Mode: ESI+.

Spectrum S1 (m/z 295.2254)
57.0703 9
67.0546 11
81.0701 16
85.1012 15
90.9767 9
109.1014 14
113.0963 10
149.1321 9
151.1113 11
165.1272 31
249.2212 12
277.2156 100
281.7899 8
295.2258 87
The ion is C18H31O3+. Estimated probability 1.00. It comes off at 357 s.
Structure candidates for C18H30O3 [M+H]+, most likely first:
0.30 8-(5-hexylfuran-2-yl)octanoic acid, CCCCCCc1ccc(CCCCCCCC(=O)O)o1
0.70 other
Peak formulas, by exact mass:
57.0703 = C4H9+
67.0546 = C5H7+
81.0701 = C6H9+
85.1012 = C6H13+
109.1014 = C8H13+ (C10H18O3 lost)
113.0963 = C7H13O+ (C11H18O2 lost)
149.1321 = C11H17+ (C7H14O3 lost)
151.1113 = C10H15O+ (C8H16O2 lost)
165.1272 = C11H17O+ (C7H14O2 lost)
249.2212 = C17H29O+ (CH2O2 lost)
277.2156 = C18H29O2+ (H2O lost)
295.2258 = C18H31O3+ precursor

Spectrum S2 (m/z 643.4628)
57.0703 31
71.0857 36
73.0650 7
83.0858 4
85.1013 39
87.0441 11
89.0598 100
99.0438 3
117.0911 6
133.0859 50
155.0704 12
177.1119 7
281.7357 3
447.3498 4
C32H67O12+; most likely C32H66O12 as [M+H]+. No structure assigned. Likely class: Organooxygen compounds. Estimated probability 0.98. It comes off at 361 s.
Structure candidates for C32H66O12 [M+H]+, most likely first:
0.49 CCCCCCCCCCOCCOCCOCCOCCOCCOCCOCCOCCOCCOCCOCCO
0.51 other
Peak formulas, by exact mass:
57.0703 = C4H9+
71.0857 = C5H11+
73.0650 = C4H9O+
83.0858 = C6H11+
85.1013 = C6H13+
87.0441 = C4H7O2+
89.0598 = C4H9O2+
117.0911 = C6H13O2+
133.0859 = C6H13O3+
155.0704 = C8H11O3+
177.1119 = C8H17O4+

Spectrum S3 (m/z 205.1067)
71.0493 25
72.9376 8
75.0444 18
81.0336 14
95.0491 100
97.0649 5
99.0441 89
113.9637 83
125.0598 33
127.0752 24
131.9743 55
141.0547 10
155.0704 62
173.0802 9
The ion is C9H17O5+. Estimated probability 0.99. It comes off at 367 s.
Peak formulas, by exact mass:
71.0493 = C4H7O+ (C5H10O4 lost)
75.0444 = C3H7O2+ (C6H10O3 lost)
81.0336 = C5H5O+ (C4H12O4 lost)
95.0491 = C6H7O+ (C3H10O4 lost)
97.0649 = C6H9O+ (C3H8O4 lost)
99.0441 = C5H7O2+ (C4H10O3 lost)
125.0598 = C7H9O2+ (C2H8O3 lost)
127.0752 = C7H11O2+ (C2H6O3 lost)
141.0547 = C7H9O3+ (C2H8O2 lost)
155.0704 = C8H11O3+ (CH6O2 lost)
173.0802 = C8H13O4+ (CH4O lost)

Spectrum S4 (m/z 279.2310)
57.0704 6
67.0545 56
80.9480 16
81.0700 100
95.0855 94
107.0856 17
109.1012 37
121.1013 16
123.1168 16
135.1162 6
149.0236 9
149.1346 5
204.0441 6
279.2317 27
The ion is C18H31O2+. Likely class: Fatty Acyls. Estimated probability 1.00. It comes off at 374 s.
Peak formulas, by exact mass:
57.0704 = C4H9+
67.0545 = C5H7+
81.0700 = C6H9+ (C12H22O2 lost)
95.0855 = C7H11+ (C11H20O2 lost)
107.0856 = C8H11+ (C10H20O2 lost)
109.1012 = C8H13+ (C10H18O2 lost)
121.1013 = C9H13+ (C9H18O2 lost)
123.1168 = C9H15+ (C9H16O2 lost)
135.1162 = C10H15+ (C8H16O2 lost)
279.2317 = C18H31O2+ precursor

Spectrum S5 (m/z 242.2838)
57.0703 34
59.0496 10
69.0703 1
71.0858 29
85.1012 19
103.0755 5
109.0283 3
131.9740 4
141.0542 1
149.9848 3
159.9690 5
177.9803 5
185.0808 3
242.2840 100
The ion is C16H36N+. Likely class: Organonitrogen compounds. Estimated probability 1.00. It comes off at 375 s.
Peak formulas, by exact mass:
57.0703 = C4H9+ (C12H27N lost)
69.0703 = C5H9+ (C11H27N lost)
71.0858 = C5H11+ (C11H25N lost)
85.1012 = C6H13+ (C10H23N lost)
242.2840 = C16H36N+ precursor

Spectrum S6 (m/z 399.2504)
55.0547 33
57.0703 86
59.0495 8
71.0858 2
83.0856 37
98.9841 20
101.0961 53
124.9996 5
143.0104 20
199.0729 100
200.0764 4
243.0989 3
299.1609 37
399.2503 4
C18H39O7P, seen as [M+H]+; assigned to Tri(butoxyethyl)phosphate, CCCCOCCOP(=O)(OCCOCCCC)OCCOCCCC. Likely class: Organic phosphoric acids and derivatives. Estimated probability 0.97. It comes off at 384 s.
Structure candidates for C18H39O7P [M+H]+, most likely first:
0.97 Tri(butoxyethyl)phosphate, CCCCOCCOP(=O)(OCCOCCCC)OCCOCCCC
0.03 other
Peak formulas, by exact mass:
55.0547 = C4H7+
57.0703 = C4H9+
59.0495 = C3H7O+
83.0856 = C6H11+
98.9841 = H4O4P+
101.0961 = C6H13O+
124.9996 = C2H6O4P+
143.0104 = C2H8O5P+
199.0729 = C6H16O5P+
299.1609 = C12H28O6P+ (C6H12O lost)
399.2503 = C18H40O7P+ precursor

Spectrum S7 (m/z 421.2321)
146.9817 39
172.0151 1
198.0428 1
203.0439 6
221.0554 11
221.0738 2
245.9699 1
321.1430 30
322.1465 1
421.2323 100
C18H39NaO7P+; most likely C18H39O7P as [M+Na]+. No structure assigned. Likely class: Organic phosphoric acids and derivatives. Estimated probability 1.00. It comes off at 385 s.
Structure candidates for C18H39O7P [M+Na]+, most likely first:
0.17 Tri(butoxyethyl)phosphate, CCCCOCCOP(=O)(OCCOCCCC)OCCOCCCC
0.83 other
Peak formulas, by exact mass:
146.9817 = C2H5NaO4P+
203.0439 = C6H13NaO4P+
221.0554 = C6H15NaO5P+
321.1430 = C12H27NaO6P+ (C6H12O lost)
421.2323 = C18H39NaO7P+ precursor

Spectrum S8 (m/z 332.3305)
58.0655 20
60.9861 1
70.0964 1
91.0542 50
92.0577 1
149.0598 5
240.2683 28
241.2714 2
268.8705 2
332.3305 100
Benzyl-dimethyl-tetradecylammonium, CCCCCCCCCCCCCC[N+](C)(C)Cc1ccccc1 or a close isomer (C23H42N, [M]+). Likely class: Benzene and substituted derivatives. Estimated probability 0.97. It comes off at 395 s.
Structure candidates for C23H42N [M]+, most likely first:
0.97 Benzyl-dimethyl-tetradecylammonium, CCCCCCCCCCCCCC[N+](C)(C)Cc1ccccc1
0.03 other
Peak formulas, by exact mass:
58.0655 = C3H8N+
91.0542 = C7H7+
240.2683 = C16H34N+ (C7H8 lost)
332.3305 = C23H42N+ precursor

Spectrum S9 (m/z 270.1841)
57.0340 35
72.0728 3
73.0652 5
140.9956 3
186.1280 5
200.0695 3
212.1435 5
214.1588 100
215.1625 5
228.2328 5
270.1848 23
C18H24NO+; most likely C18H23NO as [M+H]+. No structure assigned. Estimated probability 0.95. It comes off at 405 s.
Peak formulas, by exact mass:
57.0340 = C3H5O+
73.0652 = C4H9O+ (C14H15N lost)
186.1280 = C13H16N+ (C5H8O lost)
212.1435 = C15H18N+ (C3H6O lost)
214.1588 = C15H20N+ (C3H4O lost)
270.1848 = C18H24NO+ precursor

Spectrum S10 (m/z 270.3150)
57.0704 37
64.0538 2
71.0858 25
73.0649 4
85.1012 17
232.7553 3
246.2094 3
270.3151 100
The ion is C18H40N+. Likely class: Organonitrogen compounds. Estimated probability 1.00. It comes off at 411 s.
Peak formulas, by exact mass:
57.0704 = C4H9+
71.0858 = C5H11+ (C13H29N lost)
85.1012 = C6H13+ (C12H27N lost)
270.3151 = C18H40N+ precursor

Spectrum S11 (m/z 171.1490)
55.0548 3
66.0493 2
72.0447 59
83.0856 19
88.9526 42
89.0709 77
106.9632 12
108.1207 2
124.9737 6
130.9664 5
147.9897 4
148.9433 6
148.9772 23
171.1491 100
The ion is C9H19N2O+. Estimated probability 0.96. It comes off at 437 s.
Structure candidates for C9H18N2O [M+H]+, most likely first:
0.37 3-Cyclohexyl-1,1-dimethylurea, CN(C)C(=O)NC1CCCCC1
0.63 other
Peak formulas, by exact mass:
72.0447 = C3H6NO+ (C6H13N lost)
83.0856 = C6H11+ (C3H8N2O lost)
89.0709 = C3H9N2O+ (C6H10 lost)
171.1491 = C9H19N2O+ precursor

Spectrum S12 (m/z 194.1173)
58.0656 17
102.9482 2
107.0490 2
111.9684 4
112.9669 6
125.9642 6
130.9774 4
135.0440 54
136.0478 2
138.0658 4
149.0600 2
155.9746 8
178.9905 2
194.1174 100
The ion is C11H16NO2+. Estimated probability 0.97. It comes off at 440 s.
Peak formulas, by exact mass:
58.0656 = C3H8N+ (C8H8O2 lost)
135.0440 = C8H7O2+ (C3H9N lost)
194.1174 = C11H16NO2+ precursor

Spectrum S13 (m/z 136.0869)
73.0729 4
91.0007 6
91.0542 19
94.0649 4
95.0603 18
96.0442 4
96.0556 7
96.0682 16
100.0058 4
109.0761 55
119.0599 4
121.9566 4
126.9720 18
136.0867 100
The ion is C7H10N3+. Estimated probability 1.00. It comes off at 492 s.
Peak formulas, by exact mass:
94.0649 = C6H8N+ (CH2N2 lost)
95.0603 = C5H7N2+ (C2H3N lost)
96.0556 = C4H6N3+ (C3H4 lost)
109.0761 = C6H9N2+ (HCN lost)
119.0599 = C7H7N2+ (NH3 lost)
136.0867 = C7H10N3+ precursor

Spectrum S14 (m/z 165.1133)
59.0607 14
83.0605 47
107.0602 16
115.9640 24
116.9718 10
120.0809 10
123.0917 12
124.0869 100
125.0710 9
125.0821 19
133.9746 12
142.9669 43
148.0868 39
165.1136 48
The ion is C8H13N4+. Estimated probability 1.00. It comes off at 492 s.
Peak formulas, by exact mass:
59.0607 = C2H7N2+ (C6H6N2 lost)
83.0605 = C4H7N2+ (C4H6N2 lost)
107.0602 = C6H7N2+ (C2H6N2 lost)
123.0917 = C7H11N2+ (CH2N2 lost)
124.0869 = C6H10N3+ (C2H3N lost)
125.0821 = C5H9N4+ (C3H4 lost)
148.0868 = C8H10N3+ (NH3 lost)
165.1136 = C8H13N4+ precursor

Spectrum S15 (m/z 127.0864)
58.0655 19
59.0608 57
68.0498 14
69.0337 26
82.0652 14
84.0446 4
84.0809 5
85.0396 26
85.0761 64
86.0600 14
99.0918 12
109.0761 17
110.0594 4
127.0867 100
C6H11N2O+; most likely C6H10N2O as [M+H]+. No structure assigned. Estimated probability 0.92. It comes off at 518 s.
Structure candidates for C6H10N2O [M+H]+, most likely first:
0.41 2,4-dimethyl-4,5-dihydro-1H-pyrimidin-6-one, CC1=NC(C)CC(=O)N1
0.06 2-methyl-1,4,5,6-tetrahydro-1,3-diazepin-7-one, CC1=NCCCC(=O)N1
0.53 other
Peak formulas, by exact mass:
58.0655 = C3H8N+ (C3H3NO lost)
59.0608 = C2H7N2+ (C4H4O lost)
68.0498 = C4H6N+ (C2H5NO lost)
69.0337 = C4H5O+ (C2H6N2 lost)
82.0652 = C5H8N+ (CH3NO lost)
84.0446 = C4H6NO+ (C2H5N lost)
84.0809 = C5H10N+ (HNCO lost)
85.0396 = C3H5N2O+ (C3H6 lost)
85.0761 = C4H9N2+ (C2H2O lost)
86.0600 = C4H8NO+ (C2H3N lost)
99.0918 = C5H11N2+ (CO lost)
109.0761 = C6H9N2+ (H2O lost)
110.0594 = C6H8NO+ (NH3 lost)
127.0867 = C6H11N2O+ precursor

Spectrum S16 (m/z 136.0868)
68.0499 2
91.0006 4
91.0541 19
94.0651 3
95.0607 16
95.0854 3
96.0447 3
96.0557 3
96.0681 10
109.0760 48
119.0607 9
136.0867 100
The ion is C7H10N3+. Estimated probability 1.00. It comes off at 523 s.
Peak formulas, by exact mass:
94.0651 = C6H8N+ (CH2N2 lost)
95.0607 = C5H7N2+ (C2H3N lost)
96.0557 = C4H6N3+ (C3H4 lost)
109.0760 = C6H9N2+ (HCN lost)
119.0607 = C7H7N2+ (NH3 lost)
136.0867 = C7H10N3+ precursor

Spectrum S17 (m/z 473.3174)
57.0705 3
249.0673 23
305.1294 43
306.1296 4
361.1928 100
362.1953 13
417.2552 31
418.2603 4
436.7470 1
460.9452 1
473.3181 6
C29H46O3P+; most likely C29H45O3P as [M+H]+. No structure assigned. Likely class: Benzene and substituted derivatives. Estimated probability 0.94. It comes off at 531 s.
Structure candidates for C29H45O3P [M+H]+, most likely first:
0.25 CC(C)(C)c1ccc(OP(C)(=O)Oc2ccc(C(C)(C)C)cc2C(C)(C)C)c(C(C)(C)C)c1
0.14 bis(2,4-ditert-butylphenyl) methyl phosphite, COP(Oc1ccc(C(C)(C)C)cc1C(C)(C)C)Oc1ccc(C(C)(C)C)cc1C(C)(C)C
0.11 Cc1cc(C(C)(C)C)c(OP(O)Oc2ccc(C(C)(C)C)cc2C(C)(C)C)c(C(C)(C)C)c1
0.50 other
Peak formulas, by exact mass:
249.0673 = C13H14O3P+
305.1294 = C17H22O3P+ (C12H24 lost)
361.1928 = C21H30O3P+ (C8H16 lost)
417.2552 = C25H38O3P+ (C4H8 lost)
473.3181 = C29H46O3P+ precursor

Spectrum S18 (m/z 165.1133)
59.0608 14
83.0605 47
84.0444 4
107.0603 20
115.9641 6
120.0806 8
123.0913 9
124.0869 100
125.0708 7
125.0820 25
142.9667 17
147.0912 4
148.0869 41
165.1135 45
The ion is C8H13N4+. Estimated probability 1.00. It comes off at 533 s.
Peak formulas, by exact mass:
59.0608 = C2H7N2+ (C6H6N2 lost)
83.0605 = C4H7N2+ (C4H6N2 lost)
107.0603 = C6H7N2+ (C2H6N2 lost)
123.0913 = C7H11N2+ (CH2N2 lost)
124.0869 = C6H10N3+ (C2H3N lost)
125.0820 = C5H9N4+ (C3H4 lost)
148.0869 = C8H10N3+ (NH3 lost)
165.1135 = C8H13N4+ precursor

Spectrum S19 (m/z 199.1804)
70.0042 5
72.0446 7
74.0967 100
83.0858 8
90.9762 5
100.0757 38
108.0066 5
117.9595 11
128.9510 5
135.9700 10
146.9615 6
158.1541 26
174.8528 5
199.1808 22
C11H23N2O+; most likely C11H22N2O as [M+H]+. No structure assigned. Likely class: Organic carbonic acids and derivatives. Estimated probability 0.96. It comes off at 538 s.
Structure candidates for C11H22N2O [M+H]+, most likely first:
0.35 3-cyclohexyl-1,1-diethylurea, CCN(CC)C(=O)NC1CCCCC1
0.65 other
Peak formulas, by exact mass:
72.0446 = C3H6NO+ (C8H17N lost)
74.0967 = C4H12N+ (C7H11NO lost)
83.0858 = C6H11+ (C5H12N2O lost)
100.0757 = C5H10NO+ (C6H13N lost)
158.1541 = C9H20NO+ (C2H3N lost)
199.1808 = C11H23N2O+ precursor

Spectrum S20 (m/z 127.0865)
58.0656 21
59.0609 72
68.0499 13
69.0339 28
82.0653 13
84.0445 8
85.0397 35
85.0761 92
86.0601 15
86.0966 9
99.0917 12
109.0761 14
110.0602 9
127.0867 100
The ion is C6H11N2O+. Estimated probability 1.00. It comes off at 548 s.
Peak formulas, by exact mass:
58.0656 = C3H8N+ (C3H3NO lost)
59.0609 = C2H7N2+ (C4H4O lost)
68.0499 = C4H6N+ (C2H5NO lost)
69.0339 = C4H5O+ (C2H6N2 lost)
82.0653 = C5H8N+ (CH3NO lost)
84.0445 = C4H6NO+ (C2H5N lost)
85.0397 = C3H5N2O+ (C3H6 lost)
85.0761 = C4H9N2+ (C2H2O lost)
86.0601 = C4H8NO+ (C2H3N lost)
99.0917 = C5H11N2+ (CO lost)
109.0761 = C6H9N2+ (H2O lost)
110.0602 = C6H8NO+ (NH3 lost)
127.0867 = C6H11N2O+ precursor

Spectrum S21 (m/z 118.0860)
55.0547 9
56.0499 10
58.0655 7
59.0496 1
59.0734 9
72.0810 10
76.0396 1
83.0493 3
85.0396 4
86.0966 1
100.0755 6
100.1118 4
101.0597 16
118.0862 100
Formula C5H11NO2, ion [M+H]+. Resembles 5-aminopentanoate (NCCCCC(=O)O) but not peak for peak; possibly an isomer. Class: Carboxylic acids and derivatives. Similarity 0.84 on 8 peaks. It comes off at 568 s.
Peak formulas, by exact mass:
55.0547 = C4H7+ (CH5NO2 lost)
56.0499 = C3H6N+ (C2H6O2 lost)
58.0655 = C3H8N+ (C2H4O2 lost)
59.0496 = C3H7O+ (C2H5NO lost)
83.0493 = C5H7O+ (H2O + NH3 lost)
100.0755 = C5H10NO+ (H2O lost)
101.0597 = C5H9O2+ (NH3 lost)
118.0862 = C5H12NO2+ precursor

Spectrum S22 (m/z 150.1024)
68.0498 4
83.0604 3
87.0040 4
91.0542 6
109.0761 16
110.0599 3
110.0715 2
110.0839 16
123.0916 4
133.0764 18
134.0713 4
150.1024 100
The ion is C8H12N3+. Estimated probability 0.99. It comes off at 576 s.
Peak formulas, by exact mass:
68.0498 = C4H6N+ (C4H6N2 lost)
83.0604 = C4H7N2+ (C4H5N lost)
91.0542 = C7H7+ (CH5N3 lost)
109.0761 = C6H9N2+ (C2H3N lost)
110.0715 = C5H8N3+ (C3H4 lost)
123.0916 = C7H11N2+ (HCN lost)
133.0764 = C8H9N2+ (NH3 lost)
134.0713 = C7H8N3+ (CH4 lost)
150.1024 = C8H12N3+ precursor

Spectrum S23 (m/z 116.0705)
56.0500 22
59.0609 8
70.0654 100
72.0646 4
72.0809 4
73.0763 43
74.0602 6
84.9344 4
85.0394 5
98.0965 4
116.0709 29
C5H9NO2, seen as [M+H]+; assigned to Proline, O=C(O)C1CCCN1. Likely class: Carboxylic acids and derivatives. Estimated probability 0.92. It comes off at 594 s.
Structure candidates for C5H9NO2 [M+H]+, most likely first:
0.92 Proline, O=C(O)C1CCCN1
0.08 other
Peak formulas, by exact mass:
56.0500 = C3H6N+ (C2H4O2 lost)
70.0654 = C4H8N+ pyrrolinium (proline/pyrrolidine immonium)
72.0809 = C4H10N+ (CO2 lost)
74.0602 = C3H8NO+ (C2H2O lost)
116.0709 = C5H10NO2+ precursor

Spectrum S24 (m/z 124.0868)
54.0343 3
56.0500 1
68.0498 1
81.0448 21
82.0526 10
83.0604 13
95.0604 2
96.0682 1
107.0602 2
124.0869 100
The ion is C6H10N3+. Estimated probability 1.00. It comes off at 613 s.
Peak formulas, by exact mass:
54.0343 = C3H4N+ (C3H6N2 lost)
56.0500 = C3H6N+ (C3H4N2 lost)
68.0498 = C4H6N+ (C2H4N2 lost)
81.0448 = C4H5N2+ (C2H5N lost)
83.0604 = C4H7N2+ (C2H3N lost)
95.0604 = C5H7N2+ (CH3N lost)
107.0602 = C6H7N2+ (NH3 lost)
124.0869 = C6H10N3+ precursor

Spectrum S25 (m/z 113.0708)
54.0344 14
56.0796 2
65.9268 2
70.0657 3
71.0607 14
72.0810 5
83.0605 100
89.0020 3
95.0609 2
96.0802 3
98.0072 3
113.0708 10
The ion is C5H9N2O+. Estimated probability 1.00. It comes off at 614 s.
Structure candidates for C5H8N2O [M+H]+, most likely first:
0.24 2H-pyrimidin-1-ylmethanol, OCN1C=CC=NC1
0.03 N#CCCN1COC1 (in silico)
0.73 other
Peak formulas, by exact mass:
54.0344 = C3H4N+ (C2H5NO lost)
71.0607 = C3H7N2+ (C2H2O lost)
83.0605 = C4H7N2+ (CH2O lost)
113.0708 = C5H9N2O+ precursor

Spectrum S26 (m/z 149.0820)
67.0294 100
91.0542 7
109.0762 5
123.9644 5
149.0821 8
The ion is C7H9N4+. Estimated probability 0.99. It comes off at 617 s.
Peak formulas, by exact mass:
67.0294 = C3H3N2+ (C4H6N2 lost)
109.0762 = C6H9N2+ (CN2 lost)
149.0821 = C7H9N4+ precursor

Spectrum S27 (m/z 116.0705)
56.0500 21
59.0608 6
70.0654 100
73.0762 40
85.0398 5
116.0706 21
C5H9NO2, seen as [M+H]+; assigned to Proline, O=C(O)C1CCCN1. Likely class: Carboxylic acids and derivatives. Estimated probability 0.92. It comes off at 630 s.
Structure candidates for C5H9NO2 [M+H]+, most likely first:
0.92 Proline, O=C(O)C1CCCN1
0.08 other
Peak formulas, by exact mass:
56.0500 = C3H6N+ (C2H4O2 lost)
70.0654 = C4H8N+ pyrrolinium (proline/pyrrolidine immonium)
116.0706 = C5H10NO2+ precursor

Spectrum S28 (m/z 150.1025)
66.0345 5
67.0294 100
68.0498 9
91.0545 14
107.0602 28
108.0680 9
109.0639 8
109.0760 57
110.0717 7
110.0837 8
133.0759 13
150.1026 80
The ion is C8H12N3+. Estimated probability 1.00. It comes off at 648 s.
Peak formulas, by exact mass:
66.0345 = C4H4N+ (C4H8N2 lost)
67.0294 = C3H3N2+ (C5H9N lost)
68.0498 = C4H6N+ (C4H6N2 lost)
91.0545 = C7H7+ (CH5N3 lost)
107.0602 = C6H7N2+ (C2H5N lost)
109.0760 = C6H9N2+ (C2H3N lost)
110.0717 = C5H8N3+ (C3H4 lost)
133.0759 = C8H9N2+ (NH3 lost)
150.1026 = C8H12N3+ precursor

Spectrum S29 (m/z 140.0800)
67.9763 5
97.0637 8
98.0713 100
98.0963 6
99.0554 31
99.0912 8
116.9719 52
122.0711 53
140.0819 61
The ion is C6H10N3O+. Estimated probability 0.91. It comes off at 698 s.
Peak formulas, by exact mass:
98.0713 = C4H8N3+ (C2H2O lost)
99.0554 = C4H7N2O+ (C2H3N lost)
122.0711 = C6H8N3+ (H2O lost)
140.0819 = C6H10N3O+ precursor

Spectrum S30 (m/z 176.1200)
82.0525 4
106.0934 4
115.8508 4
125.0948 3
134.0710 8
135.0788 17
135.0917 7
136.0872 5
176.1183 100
The ion is C10H14N3+. Estimated probability 0.91. It comes off at 702 s.
Peak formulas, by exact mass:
134.0710 = C7H8N3+ (C3H6 lost)
135.0788 = C7H9N3+•
135.0917 = C8H11N2+ (C2H3N lost)
136.0872 = C7H10N3+ (C3H4 lost)
176.1183 = C10H14N3+ precursor

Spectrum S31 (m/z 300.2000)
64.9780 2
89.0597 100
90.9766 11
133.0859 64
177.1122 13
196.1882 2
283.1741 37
Hexaethylene glycol, OCCOCCOCCOCCOCCOCCO or a close isomer (C12H26O7, [M+NH4]+). Likely class: Organooxygen compounds. Estimated probability 0.94. It comes off at 705 s.
Structure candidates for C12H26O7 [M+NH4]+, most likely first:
0.47 Hexaethylene glycol, OCCOCCOCCOCCOCCOCCO
0.53 other
Peak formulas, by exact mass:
89.0597 = C4H9O2+
133.0859 = C6H13O3+ (C6H17NO4 lost)
283.1741 = C12H27O7+ (NH3 lost)

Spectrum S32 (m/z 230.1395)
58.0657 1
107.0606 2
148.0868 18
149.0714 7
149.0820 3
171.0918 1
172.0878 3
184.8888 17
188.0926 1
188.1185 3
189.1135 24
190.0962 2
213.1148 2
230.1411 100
The ion is C12H16N5+. Estimated probability 0.94. It comes off at 705 s.
Peak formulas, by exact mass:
58.0657 = C3H8N+ (C9H8N4 lost)
107.0606 = C6H7N2+ (C6H9N3 lost)
148.0868 = C8H10N3+ (C4H6N2 lost)
149.0820 = C7H9N4+ (C5H7N lost)
171.0918 = C11H11N2+ (CH5N3 lost)
172.0878 = C10H10N3+ (C2H6N2 lost)
188.0926 = C9H10N5+ (C3H6 lost)
188.1185 = C11H14N3+ (CH2N2 lost)
189.1135 = C10H13N4+ (C2H3N lost)
230.1411 = C12H16N5+ precursor

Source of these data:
Source: Homo sapiens
Acquired on: Q Exactive
Study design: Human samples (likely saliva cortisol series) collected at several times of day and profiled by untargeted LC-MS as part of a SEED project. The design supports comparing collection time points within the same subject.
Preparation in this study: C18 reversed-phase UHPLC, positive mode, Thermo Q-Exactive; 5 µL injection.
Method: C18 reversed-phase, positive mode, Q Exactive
Time: 19:00
Title: SEED - - part 1 Jan 2018
Keywords: SEED, Human
